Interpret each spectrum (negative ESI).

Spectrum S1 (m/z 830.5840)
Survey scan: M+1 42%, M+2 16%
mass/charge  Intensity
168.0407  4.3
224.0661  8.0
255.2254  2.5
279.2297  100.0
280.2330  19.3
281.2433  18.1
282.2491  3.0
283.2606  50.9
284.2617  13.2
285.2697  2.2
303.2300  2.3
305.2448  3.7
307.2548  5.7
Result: Composition C45H85NO10P-; not identified further. Likely class: Glycerophospholipids. Confidence 0.98. Observed at 1.2 min. Energy setting: 64.
Peak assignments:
- 283.2606 = C18H35O2-
- 279.2297 = C18H31O2-
- 168.0407 = C4H11NO4P-

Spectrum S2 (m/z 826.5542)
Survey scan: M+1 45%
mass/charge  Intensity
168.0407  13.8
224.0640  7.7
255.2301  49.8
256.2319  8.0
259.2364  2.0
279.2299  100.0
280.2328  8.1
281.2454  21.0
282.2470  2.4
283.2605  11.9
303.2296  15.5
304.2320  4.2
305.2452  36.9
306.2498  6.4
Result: Ion C45H81NO10P-, likely [M+HCOO]- of C44H80NO8P; structure open. Likely class: Glycerophospholipids. Confidence 0.96. Observed at 1.2 min. Energy setting: 64.
Peak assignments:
- 305.2452 = C20H33O2-
- 303.2296 = C20H31O2-
- 283.2605 = C18H35O2-
- 281.2454 = C18H33O2-
- 279.2299 = C18H31O2-
- 255.2301 = C16H31O2-
- 168.0407 = C8H8O4-•

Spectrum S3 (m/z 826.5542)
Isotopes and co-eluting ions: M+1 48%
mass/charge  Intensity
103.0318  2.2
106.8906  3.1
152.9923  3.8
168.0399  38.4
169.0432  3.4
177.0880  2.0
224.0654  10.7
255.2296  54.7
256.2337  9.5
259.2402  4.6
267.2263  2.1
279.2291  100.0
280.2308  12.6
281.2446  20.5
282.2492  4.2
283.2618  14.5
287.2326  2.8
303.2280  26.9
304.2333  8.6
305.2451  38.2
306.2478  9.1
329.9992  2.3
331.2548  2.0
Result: Ion C45H81NO10P-, likely [M+HCOO]- of C44H80NO8P; structure open. Likely class: Glycerophospholipids. Confidence 0.95. Observed at 2.2 min. Energy setting: 64.
Peak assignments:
- 305.2451 = C20H33O2-
- 283.2618 = C18H35O2-
- 281.2446 = C18H33O2-
- 279.2291 = C18H31O2-
- 259.2402 = C19H31-
- 255.2296 = C16H31O2-

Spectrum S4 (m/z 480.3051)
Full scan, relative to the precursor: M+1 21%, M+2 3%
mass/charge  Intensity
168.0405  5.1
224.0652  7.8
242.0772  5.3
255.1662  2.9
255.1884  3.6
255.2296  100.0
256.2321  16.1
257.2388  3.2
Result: Composition C23H47NO7P-; not identified further. Likely class: Glycerophospholipids. Possibly formed in the source. Confidence 1.00. Observed at 3.3 min. Energy setting: 36.
Peak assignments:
- 255.2296 = C16H31O2-
- 242.0772 = C7H17NO6P-

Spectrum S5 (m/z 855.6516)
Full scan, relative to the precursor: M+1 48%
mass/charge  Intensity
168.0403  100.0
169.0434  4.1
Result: No confident match or formula. Observed at 4.4 min. Energy setting: 66.

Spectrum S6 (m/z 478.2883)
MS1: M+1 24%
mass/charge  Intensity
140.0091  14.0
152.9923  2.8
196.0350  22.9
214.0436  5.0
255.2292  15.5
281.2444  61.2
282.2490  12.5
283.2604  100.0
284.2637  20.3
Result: Fragments are those of a lysophosphatidylethanolamine. Mass fits LPE 18:1, C23H46NO7P, as [M-H]-. Observed at 5.2 min. Energy setting: 35.8.
Peak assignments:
- 283.2604 = C18H35O2-

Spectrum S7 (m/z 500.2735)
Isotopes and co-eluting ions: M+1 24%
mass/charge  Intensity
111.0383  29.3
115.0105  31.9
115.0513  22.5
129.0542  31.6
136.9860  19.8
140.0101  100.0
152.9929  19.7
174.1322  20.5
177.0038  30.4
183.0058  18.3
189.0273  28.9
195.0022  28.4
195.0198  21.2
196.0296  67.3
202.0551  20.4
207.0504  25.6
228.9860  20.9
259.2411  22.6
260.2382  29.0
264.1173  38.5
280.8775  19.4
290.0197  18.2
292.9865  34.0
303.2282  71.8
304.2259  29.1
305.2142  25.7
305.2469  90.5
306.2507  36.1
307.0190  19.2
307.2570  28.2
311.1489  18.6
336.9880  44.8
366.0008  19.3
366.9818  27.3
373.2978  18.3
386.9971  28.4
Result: Lipid: LPE 20:4 (C25H44NO7P, [M-H]-). Observed at 5.3 min. Energy setting: 38.
Peak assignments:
- 373.2978 = C24H39NO2-•
- 305.2469 = C20H33O2-
- 304.2259 = C19H30NO2-
- 259.2411 = C19H31-
- 195.0198 = C9H8O3P-
- 183.0058 = C4H8O6P-
- 140.0101 = C2H7NO4P-
- 129.0542 = C6H9O3-

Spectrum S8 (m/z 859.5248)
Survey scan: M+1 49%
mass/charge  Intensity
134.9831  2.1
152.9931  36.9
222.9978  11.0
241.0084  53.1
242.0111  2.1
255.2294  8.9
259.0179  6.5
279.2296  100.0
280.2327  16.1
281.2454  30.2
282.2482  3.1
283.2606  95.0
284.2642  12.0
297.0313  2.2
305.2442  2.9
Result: [M-H]- of PI 18:1_18:2, C45H81O13P (rule-based lipid annotation). Observed at 5.5 min. Energy setting: 66.3.
Peak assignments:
- 283.2606 = C18H35O2-
- 281.2454 = C18H33O2-
- 279.2296 = C18H31O2-
- 255.2294 = C16H31O2-

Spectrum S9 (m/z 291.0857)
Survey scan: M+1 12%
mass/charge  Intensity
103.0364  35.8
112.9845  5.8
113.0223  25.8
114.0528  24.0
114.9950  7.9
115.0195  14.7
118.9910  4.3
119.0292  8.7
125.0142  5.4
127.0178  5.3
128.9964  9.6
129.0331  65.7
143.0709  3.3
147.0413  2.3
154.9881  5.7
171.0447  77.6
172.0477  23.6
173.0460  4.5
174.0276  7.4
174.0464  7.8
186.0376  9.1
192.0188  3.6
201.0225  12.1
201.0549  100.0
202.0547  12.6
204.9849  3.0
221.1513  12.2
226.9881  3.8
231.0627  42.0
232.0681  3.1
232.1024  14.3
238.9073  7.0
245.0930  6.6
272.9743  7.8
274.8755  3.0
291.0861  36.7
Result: Composition C15H15O6-; not identified further. Confidence 0.91. Observed at 6.3 min. Energy setting: 21.
Peak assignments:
- 291.0861 = C15H15O6- precursor
- 201.0549 = C12H9O3- (C3H6O3 lost)
- 171.0447 = C11H7O2-
- 129.0331 = C9H5O-

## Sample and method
Species: Homo sapiens
MS platform: Agilent 6550 QTOF
Study design: Case-control metabolomics of follicular fluid from women undergoing IVF, comparing women with unexplained infertility to controls whose male partners had abnormal semen parameters. Samples were analysed by HILIC and reversed-phase LC-MS/MS in positive and negative modes.
Preparation in this study: Chloroform-methanol (2:1) extraction split into aqueous and organic fractions, reconstituted in methanol-water with reserpine internal standard; HILIC and RPLC on Agilent 6550 Q-TOF, positive and negative ionization.
Clinical group: unexplained infertility
Material: follicular fluid
Method: HILIC negative mode
Run details: sample source: Follicular fluid
Study: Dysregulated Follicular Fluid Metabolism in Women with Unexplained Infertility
